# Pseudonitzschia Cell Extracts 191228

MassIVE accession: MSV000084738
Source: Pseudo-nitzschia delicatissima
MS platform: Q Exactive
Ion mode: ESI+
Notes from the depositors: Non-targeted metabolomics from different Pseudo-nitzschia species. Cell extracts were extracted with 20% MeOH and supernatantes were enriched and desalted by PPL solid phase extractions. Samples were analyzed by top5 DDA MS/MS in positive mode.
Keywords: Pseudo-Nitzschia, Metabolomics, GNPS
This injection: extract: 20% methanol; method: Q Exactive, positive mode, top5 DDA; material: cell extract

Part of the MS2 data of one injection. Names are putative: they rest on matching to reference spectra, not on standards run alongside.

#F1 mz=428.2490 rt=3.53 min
411.223 = 1000 <C18H35O10+ (NH3 lost)>
89.060 = 791 <C4H9O2+>
87.045 = 486 <C4H7O2+>
133.086 = 445 <C6H13O3+>
99.045 = 377 <C5H7O2+>
111.044 = 361 <C6H7O2+>
155.070 = 244 <C8H11O3+>
131.070 = 127 <C6H11O3+>
261.133 = 122
83.050 = 109 <C5H7O+>
125.060 = 96 <C7H9O2+>
305.159 = 93
151.097 = 86 <C6H15O4+>
173.081 = 82 <C8H13O4+>
Result: C18H38NO10+; most likely C18H34O10 as [M+NH4]+. No structure assigned.

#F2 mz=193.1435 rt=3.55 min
117.091 = 1000 <C6H13O2+ (C3H8O2 lost)>
135.081 = 192
107.960 = 169
133.102 = 106
165.079 = 104
175.112 = 82
99.081 = 77 <C6H11O+ (C3H10O3 lost)>
169.975 = 76
193.143 = 75 <C9H21O4+ precursor>
135.102 = 71 <C6H15O3+ (C3H6O lost)>
93.071 = 66 <C7H9+>
107.086 = 64 <C8H11+ (CH10O4 lost)>
105.071 = 60 <C8H9+ (CH12O4 lost)>
147.081 = 55
Result: C9H21O4+; most likely C9H20O4 as [M+H]+. No structure assigned.

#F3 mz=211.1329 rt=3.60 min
99.045 = 1000 <C5H7O2+>
95.050 = 491 <C6H7O+>
169.122 = 315 <C10H17O2+ (C2H2O lost)>
109.065 = 259 <C7H9O+>
153.091 = 214 <C9H13O2+ (C3H6O lost)>
135.081 = 150 <C9H11O+ (C3H8O2 lost)>
151.112 = 129 <C10H15O+ (C2H4O2 lost)>
211.132 = 73 <C12H19O3+ precursor>
133.101 = 70 <C10H13+ (C2H6O3 lost)>
93.070 = 64 <C7H9+>
95.086 = 41 <C7H11+>
175.112 = 37
111.081 = 34
193.122 = 32
Result: Composition C12H19O3+; not identified further.

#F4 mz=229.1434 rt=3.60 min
99.045 = 1000 <C5H7O2+>
95.050 = 746 <C6H7O+>
169.122 = 421 <C10H17O2+ (C2H4O2 lost)>
153.091 = 338 <C9H13O2+ (C3H8O2 lost)>
109.065 = 285 <C7H9O+>
151.112 = 202 <C10H15O+ (C2H6O3 lost)>
135.081 = 163 <C9H11O+ (C3H10O3 lost)>
211.133 = 145 <C12H19O3+ (H2O lost)>
133.101 = 88 <C10H13+ (C2H8O4 lost)>
93.070 = 70 <C7H9+>
95.086 = 57 <C7H11+>
175.112 = 47 <C12H15O+ (3 H2O lost)>
193.123 = 47 <C12H17O2+ (2 H2O lost)>
111.081 = 38
Result: C12H21O4+; most likely C12H20O4 as [M+H]+. No structure assigned.

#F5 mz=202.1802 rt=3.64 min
202.180 = 1000 <C11H24NO2+ precursor>
142.159 = 607 <C9H20N+ (C2H4O2 lost)>
100.113 = 191 <C6H14N+>
86.097 = 33 <C5H12N+>
Result: C11H24NO2+; most likely C11H23NO2 as [M+H]+. No structure assigned. Class: Carboxylic acids and derivatives.

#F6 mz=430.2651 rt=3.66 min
103.039 = 1000 <C4H7O3+>
133.086 = 847 <C6H13O3+>
89.060 = 844 <C4H9O2+>
385.206 = 575
87.045 = 338 <C4H7O2+>
86.097 = 329
430.264 = 247 <C18H40NO10+ precursor>
177.112 = 240 <C8H17O4+>
147.065 = 204 <C6H11O4+>
191.092 = 174 <C8H15O5+>
131.071 = 143 <C6H11O3+>
235.118 = 118 <C10H19O6+>
163.096 = 96 <C7H15O4+>
130.159 = 95
Result: Composition C18H40NO10+; not identified further.

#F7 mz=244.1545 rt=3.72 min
244.154 = 1000 <C12H22NO4+ precursor>
202.144 = 500 <C10H20NO3+ (C2H2O lost)>
102.055 = 276 <C4H8NO2+>
84.045 = 269 <C4H6NO+>
83.086 = 50 <C6H11+>
126.092 = 25 <C7H12NO+>
184.133 = 23
86.097 = 21 <C5H12N+>
209.117 = 21 <C12H17O3+ (H2O + NH3 lost)>
95.049 = 20 <C6H7O+>
209.081 = 19
208.142 = 16
191.107 = 16
111.081 = 15
Result: Composition C12H22NO4+; not identified further.

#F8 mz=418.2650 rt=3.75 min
87.045 = 1000 <C4H7O2+>
89.060 = 896 <C4H9O2+>
133.086 = 674 <C6H13O3+>
131.070 = 432 <C6H11O3+>
175.096 = 262 <C8H15O4+>
177.112 = 208 <C8H17O4+>
283.175 = 192 <C12H27O7+>
207.123 = 174 <C9H19O5+>
239.149 = 161 <C10H23O6+>
103.076 = 156 <C5H11O2+>
195.123 = 131 <C8H19O5+>
121.086 = 110 <C5H13O3+>
269.159 = 104 <C11H25O7+>
163.097 = 103 <C7H15O4+>
Result: C17H40NO10+; most likely C17H36O10 as [M+NH4]+. No structure assigned.

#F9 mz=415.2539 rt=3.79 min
89.060 = 1000 <C4H9O2+ from *CCOCCO>
133.086 = 572 <C6H13O3+ from *CCOCCOCCO>
177.112 = 147 <C8H17O4+ from *CCOCCOCCOCCO>
87.045 = 58 <C4H7O2+>
415.251 = 32 <C18H39O10+ precursor>
229.155 = 32
86.097 = 24
Result: C18H38O10, seen as [M+H]+; assigned to Nonaethylene glycol, OCCOCCOCCOCCOCCOCCOCCOCCOCCO.
Candidates for C18H38O10 [M+H]+, with the chance of each: Nonaethylene glycol, OCCOCCOCCOCCOCCOCCOCCOCCOCCO: 0.92; none of these: 0.08

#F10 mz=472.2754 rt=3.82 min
455.249 = 1000 <C20H39O11+ (NH3 lost)>
89.060 = 991 <C4H9O2+>
133.086 = 632 <C6H13O3+>
87.045 = 463 <C4H7O2+>
99.045 = 405 <C5H7O2+>
111.044 = 342 <C6H7O2+>
155.070 = 290 <C8H11O3+>
83.050 = 144 <C5H7O+>
305.160 = 129
151.097 = 128 <C6H15O4+>
125.060 = 126 <C7H9O2+>
131.070 = 126 <C6H11O3+>
173.081 = 118 <C8H13O4+>
177.112 = 115 <C8H17O4+>
Result: C20H42NO11+; most likely C20H38O11 as [M+NH4]+. No structure assigned.
Candidates for C20H38O11 [M+NH4]+, with the chance of each: OCCOCCOCCOCCOC1COC2C(OCCOCCOCCO)COC12 (in silico): 0.12; OCCOCCOCCOCCOC=COC=COCCOCCOCCOCCO (in silico): 0.03; none of these: 0.85

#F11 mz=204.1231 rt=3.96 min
123.081 = 1000 <C8H11O+ (CH7NO3 lost)>
187.097 = 956 <C9H15O4+ (NH3 lost)>
169.086 = 415 <C9H13O3+ (H2O + NH3 lost)>
151.075 = 396 <C9H11O2+ (2 H2O + NH3 lost)>
141.091 = 364 <C8H13O2+ (CH5NO2 lost)>
95.086 = 200 <C7H11+>
139.982 = 172
81.070 = 171 <C6H9+>
105.070 = 76 <C8H9+ (CH9NO4 lost)>
79.055 = 68 <C6H7+>
125.060 = 43 <C7H9O2+ (C2H9NO2 lost)>
109.065 = 36
106.050 = 30
116.966 = 22
Result: Composition C9H18NO4+; not identified further.

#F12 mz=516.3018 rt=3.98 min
89.060 = 1000 <C4H9O2+>
133.086 = 620 <C6H13O3+>
499.275 = 531 <C22H43O12+ (NH3 lost)>
99.045 = 433 <C5H7O2+>
87.045 = 373 <C4H7O2+>
155.070 = 270 <C8H11O3+>
111.044 = 252 <C6H7O2+>
261.133 = 143 <C12H21O6+>
177.112 = 120 <C8H17O4+>
83.050 = 114 <C5H7O+>
305.160 = 108
125.060 = 90 <C7H9O2+>
131.070 = 86 <C6H11O3+>
243.122 = 70
Result: Tentative composition C22H46NO12+.
Candidates for C22H42O12 [M+NH4]+, with the chance of each: OCCOCCOCCOCCOC1COC2C(OCCOCCOCCOCCO)COC12: 0.28; O=C(CCCCC(=O)OCCOCCOCCOCCO)OCCOCCOCCOCCO: 0.06; OCCOCCOCCOCCOCCOC1COC2C(OCCOCCOCCO)COC12 (in silico): 0.03; none of these: 0.63

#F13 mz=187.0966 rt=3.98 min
123.081 = 1000 <C8H11O+ (CH2O2 + H2O lost)>
95.086 = 366 <C7H11+ (C2H4O4 lost)>
81.071 = 231 <C6H9+>
151.075 = 228 <C9H11O2+ (2 H2O lost)>
141.091 = 163 <C8H13O2+ (CH2O2 lost)>
105.070 = 125 <C8H9+ (CH6O4 lost)>
79.055 = 124 <C6H7+>
187.097 = 98 <C9H15O4+ precursor>
169.086 = 95 <C9H13O3+ (H2O lost)>
125.060 = 25
Result: Composition C9H15O4+; not identified further. May be an in-source fragment of F11.

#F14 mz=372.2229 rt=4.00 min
89.060 = 1000 <C4H9O2+>
133.086 = 742 <C6H13O3+>
327.201 = 435
177.112 = 238 <C8H17O4+>
355.195 = 121
283.176 = 61 <C12H27O7+ (C3H7NO2 lost)>
205.108 = 60
239.149 = 59 <C10H23O6+>
221.139 = 41 <C10H21O5+>
117.055 = 38
86.097 = 36
103.039 = 33
87.045 = 32
103.076 = 30
Result: C15H34NO9+; most likely C15H30O9 as [M+NH4]+. No structure assigned. Class: Carboxylic acids and derivatives.
Candidates for C15H30O9 [M+NH4]+, with the chance of each: O=C(O)CCOCCOCCOCCOCCOCCOCCO: 0.43; COC(=O)COCCOCCOCCOCCOCCOCCO: 0.09; none of these: 0.48

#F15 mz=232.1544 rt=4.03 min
214.144 = 1000 <C11H20NO3+ (H2O lost)>
196.133 = 574 <C11H18NO2+ (2 H2O lost)>
86.097 = 125 <C5H12N+>
197.081 = 75
105.070 = 71 <C8H9+>
153.055 = 63
97.102 = 55 <C7H13+>
151.076 = 54 <C9H11O2+ (C2H11NO2 lost)>
125.097 = 52 <C8H13O+>
169.086 = 50 <C9H13O3+ (C2H9NO lost)>
133.102 = 50 <C10H13+ (CH9NO4 lost)>
215.128 = 49 <C11H19O4+ (NH3 lost)>
124.112 = 44 <C8H14N+>
197.117 = 42 <C11H17O3+ (H2O + NH3 lost)>
Result: Composition C11H22NO4+; not identified further.

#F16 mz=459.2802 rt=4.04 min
89.060 = 1000 <C4H9O2+>
133.086 = 590 <C6H13O3+>
177.112 = 145 <C8H17O4+>
87.045 = 71 <C4H7O2+>
86.097 = 33
107.071 = 21
Result: Composition C20H43O11+; not identified further. Class: Organooxygen compounds.

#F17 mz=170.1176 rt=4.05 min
125.096 = 1000 <C8H13O+ (CH3NO lost)>
97.102 = 998 <C7H13+ (C2H3NO2 lost)>
107.086 = 965 <C8H11+ (CH5NO2 lost)>
170.118 = 829 <C9H16NO2+ precursor>
83.086 = 580 <C6H11+ (C3H5NO2 lost)>
124.112 = 534 <C8H14N+ (CH2O2 lost)>
135.081 = 463 <C9H11O+ (H2O + NH3 lost)>
79.055 = 391 <C6H7+ (C3H9NO2 lost)>
142.123 = 341 <C8H16NO+ (CO lost)>
153.091 = 210 <C9H13O2+ (NH3 lost)>
93.070 = 186 <C7H9+ (C2H7NO2 lost)>
81.070 = 136 <C6H9+ (C3H7NO2 lost)>
100.113 = 121 <C6H14N+ (C3H2O2 lost)>
86.061 = 117 <C4H8NO+ (C5H8O lost)>
Result: Composition C9H16NO2+; not identified further.

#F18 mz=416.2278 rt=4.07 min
216.123 = 1000 <C10H18NO4+>
416.229 = 818 <C20H34NO8+ precursor>
202.107 = 795 <C9H16NO4+>
123.117 = 468 <C9H15+>
159.065 = 246 <C7H11O4+>
145.050 = 178 <C6H9O4+>
89.060 = 151 <C4H9O2+>
133.086 = 120 <C6H13O3+>
81.071 = 99 <C6H9+>
84.081 = 98 <C5H10N+>
102.092 = 95 <C5H12NO+>
99.045 = 81 <C5H7O2+>
115.039 = 74 <C5H7O3+>
86.097 = 57 <C5H12N+>
Result: C20H34NO8+; most likely C20H33NO8 as [M+H]+. No structure assigned.

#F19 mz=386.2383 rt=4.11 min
113.060 = 1000 <C6H9O2+>
133.086 = 164 <C6H13O3+>
89.060 = 155 <C4H9O2+>
87.045 = 106 <C4H7O2+>
131.071 = 74 <C6H11O3+>
351.202 = 44 <C16H31O8+ (H2O + NH3 lost)>
175.096 = 30
177.112 = 24
219.123 = 23
Result: C16H36NO9+; most likely C16H32O9 as [M+NH4]+. No structure assigned.

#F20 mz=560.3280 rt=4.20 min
89.060 = 1000 <C4H9O2+>
133.086 = 583 <C6H13O3+>
99.045 = 415 <C5H7O2+>
87.045 = 357 <C4H7O2+>
543.302 = 333 <C24H47O13+ (NH3 lost)>
155.070 = 278 <C8H11O3+>
111.044 = 241 <C6H7O2+>
177.112 = 150 <C8H17O4+>
125.060 = 89 <C7H9O2+>
83.050 = 89 <C5H7O+>
261.133 = 85 <C12H21O6+>
305.160 = 83 <C14H25O7+>
173.081 = 72 <C8H13O4+>
137.059 = 65 <C8H9O2+>
Result: C24H50NO13+; most likely C24H46O13 as [M+NH4]+. No structure assigned.

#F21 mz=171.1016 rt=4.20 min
111.081 = 1000 <C7H11O+ (C2H4O2 lost)>
125.096 = 817 <C8H13O+ (CH2O2 lost)>
107.086 = 370 <C8H11+ (CH2O2 + H2O lost)>
93.070 = 292 <C7H9+ (C2H6O3 lost)>
83.086 = 292 <C6H11+ (C3H4O3 lost)>
88.953 = 290
153.091 = 282 <C9H13O2+ (H2O lost)>
148.018 = 101
89.072 = 70
106.964 = 64
97.008 = 57
130.008 = 51
171.102 = 40 <C9H15O3+ precursor>
120.024 = 35
Result: Composition C9H15O3+; not identified further.

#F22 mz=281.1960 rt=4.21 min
89.060 = 1000 <C4H9O2+>
103.076 = 666 <C5H11O2+>
147.102 = 300 <C7H15O3+>
117.091 = 233 <C6H13O2+>
99.045 = 136 <C5H7O2+>
263.123 = 130
107.071 = 119 <C4H11O3+>
161.117 = 107 <C8H17O3+>
281.197 = 102 <C13H29O6+ precursor>
216.951 = 96
101.060 = 81 <C5H9O2+>
109.065 = 75 <C7H9O+>
223.094 = 70
87.044 = 64 <C4H7O2+>
Result: C13H29O6+; most likely C13H28O6 as [M+H]+. No structure assigned.

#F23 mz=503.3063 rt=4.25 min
89.060 = 1000 <C4H9O2+ from *CCOCCO>
133.086 = 569 <C6H13O3+ from *CCOCCOCCO>
177.112 = 120 <C8H17O4+ from *CCOCCOCCOCCO>
87.045 = 99 <C4H7O2+>
131.070 = 39 <C6H11O3+>
221.139 = 21 <C10H21O5+ from *CCOCCOCCOCCOCCO>
Result: Level 2: undecaethylene glycol | C22H46O12 | [M+H]+ | OCCOCCOCCOCCOCCOCCOCCOCCOCCOCCOCCO

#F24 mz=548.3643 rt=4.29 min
89.060 = 1000 <C4H9O2+>
133.086 = 832 <C6H13O3+>
177.112 = 340 <C8H17O4+>
503.306 = 225 <C22H47O12+ (C2H7N lost)>
548.363 = 158 <C24H54NO12+ precursor>
87.045 = 129 <C4H7O2+>
320.160 = 59
221.138 = 47 <C10H21O5+>
337.183 = 46
175.096 = 40
359.940 = 38
155.083 = 37
160.917 = 37
457.652 = 36
Result: C24H54NO12+; most likely C24H50O12 as [M+NH4]+. No structure assigned. Class: Organooxygen compounds.
Candidates for C24H50O12 [M+NH4]+, with the chance of each: CCOCCOCCOCCOCCOCCOCCOCCOCCOCCOCCOCCO (in silico): 0.13; none of these: 0.87

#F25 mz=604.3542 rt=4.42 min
89.060 = 1000 <C4H9O2+>
133.086 = 676 <C6H13O3+>
87.045 = 448 <C4H7O2+>
99.045 = 347 <C5H7O2+>
587.327 = 282
155.070 = 223 <C8H11O3+>
177.112 = 196 <C8H17O4+>
111.044 = 188 <C6H7O2+>
177.128 = 136 <C12H17O+>
173.081 = 110 <C8H13O4+>
83.050 = 110 <C5H7O+>
131.070 = 98 <C6H11O3+>
125.060 = 85 <C7H9O2+>
263.164 = 75 <C16H23O3+>
Result: C26H54NO14+; most likely C26H50O14 as [M+NH4]+. No structure assigned.

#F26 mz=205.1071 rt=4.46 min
87.045 = 1000 <C4H7O2+>
101.060 = 964 <C5H9O2+>
119.071 = 570 <C5H11O3+ (C4H6O2 lost)>
105.055 = 58 <C4H9O3+>
Result: C9H17O5+; most likely C9H16O5 as [M+H]+. No structure assigned.

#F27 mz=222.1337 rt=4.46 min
119.071 = 1000 <C5H11O3+>
101.060 = 858 <C5H9O2+>
87.045 = 532 <C4H7O2+>
205.107 = 51 <C9H17O5+ (NH3 lost)>
105.055 = 47 <C4H9O3+>
173.081 = 40 <C8H13O4+ (CH7NO lost)>
155.070 = 30
186.055 = 25
Result: Composition C9H20NO5+; not identified further.

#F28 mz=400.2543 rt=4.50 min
89.060 = 1000 <C4H9O2+>
127.076 = 869 <C7H11O2+>
133.086 = 594 <C6H13O3+>
177.112 = 379 <C8H17O4+>
365.217 = 146 <C17H33O8+ (H2O + NH3 lost)>
87.045 = 123 <C4H7O2+>
283.176 = 78 <C12H27O7+>
86.097 = 75
101.060 = 57 <C5H9O2+>
103.039 = 51 <C4H7O3+>
265.165 = 29
120.081 = 28
239.151 = 25
176.118 = 25
Result: C17H38NO9+; most likely C17H34O9 as [M+NH4]+. No structure assigned.

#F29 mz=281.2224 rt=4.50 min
281.222 = 1000 <C16H29N2O2+ precursor>
123.117 = 413 <C9H15+>
208.133 = 392 <C12H18NO2+ (C4H11N lost)>
217.075 = 86
142.087 = 44 <C7H12NO2+>
81.071 = 33 <C6H9+>
235.085 = 29
264.196 = 25 <C16H26NO2+ (NH3 lost)>
263.128 = 17
199.065 = 15
99.045 = 12
203.106 = 9
234.962 = 9
175.112 = 9
Result: C16H29N2O2+; most likely C16H28N2O2 as [M+H]+. No structure assigned.
Candidates for C16H28N2O2 [M+H]+, with the chance of each: CC(C)C1CC(=O)N(C2CC(C)(C)NC(C)(C)C2)C1=O: 0.23; CCCC1CC(=O)N(C2CC(C)(C)NC(C)(C)C2)C1=O: 0.08; none of these: 0.69

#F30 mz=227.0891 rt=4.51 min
227.089 = 1000 <C9H16NaO5+ precursor>
123.081 = 177 <C8H11O+>
121.102 = 135
163.002 = 132
167.107 = 98
209.117 = 95
139.112 = 85
149.097 = 83
191.107 = 77
163.112 = 77
109.065 = 76 <C7H9O+>
84.960 = 71
107.086 = 62 <C8H11+>
99.045 = 60 <C5H7O2+>
Result: C9H16NaO5+; most likely C9H16O5 as [M+Na]+. No structure assigned. This ion alone may not settle the call.

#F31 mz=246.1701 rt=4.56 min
211.133 = 1000 <C12H19O3+ (H2O + NH3 lost)>
147.117 = 953 <C11H15+ (CH9NO4 lost)>
109.102 = 759 <C8H13+>
173.117 = 718 <C9H17O3+ (C3H7NO lost)>
101.060 = 715 <C5H9O2+>
151.112 = 642 <C10H15O+ (C2H9NO3 lost)>
172.133 = 596 <C9H18NO2+ (C3H6O2 lost)>
229.144 = 382 <C12H21O4+ (NH3 lost)>
193.123 = 377 <C12H17O2+ (2 H2O + NH3 lost)>
155.107 = 330 <C9H15O2+ (C3H9NO2 lost)>
119.086 = 271 <C9H11+>
246.168 = 202 <C12H24NO4+ precursor>
139.112 = 188 <C9H15O+>
156.138 = 178 <C9H18NO+ (C3H6O3 lost)>
Result: Composition C12H24NO4+; not identified further.

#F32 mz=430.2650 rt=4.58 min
87.045 = 1000 <C4H7O2+>
89.060 = 211 <C4H9O2+>
133.086 = 127 <C6H13O3+>
413.239 = 64 <C18H37O10+ (NH3 lost)>
86.097 = 51
177.112 = 37
219.123 = 30
103.039 = 26
131.070 = 23
Result: Composition C18H40NO10+; not identified further.

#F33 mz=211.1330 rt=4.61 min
151.112 = 1000 <C10H15O+ (C2H4O2 lost)>
147.117 = 404 <C11H15+ (CH2O2 + H2O lost)>
193.122 = 220 <C12H17O2+ (H2O lost)>
119.086 = 201 <C9H11+ (C3H8O3 lost)>
175.112 = 136 <C12H15O+ (2 H2O lost)>
123.081 = 123 <C8H11O+ (C4H8O2 lost)>
123.117 = 123 <C9H15+ (C3H4O3 lost)>
211.132 = 116 <C12H19O3+ precursor>
107.086 = 92 <C8H11+>
169.086 = 82 <C9H13O3+ (C3H6 lost)>
165.127 = 78 <C11H17O+ (CH2O2 lost)>
109.102 = 66 <C8H13+>
133.101 = 54 <C10H13+ (C2H6O3 lost)>
109.065 = 53 <C7H9O+>
Result: Composition C12H19O3+; not identified further.
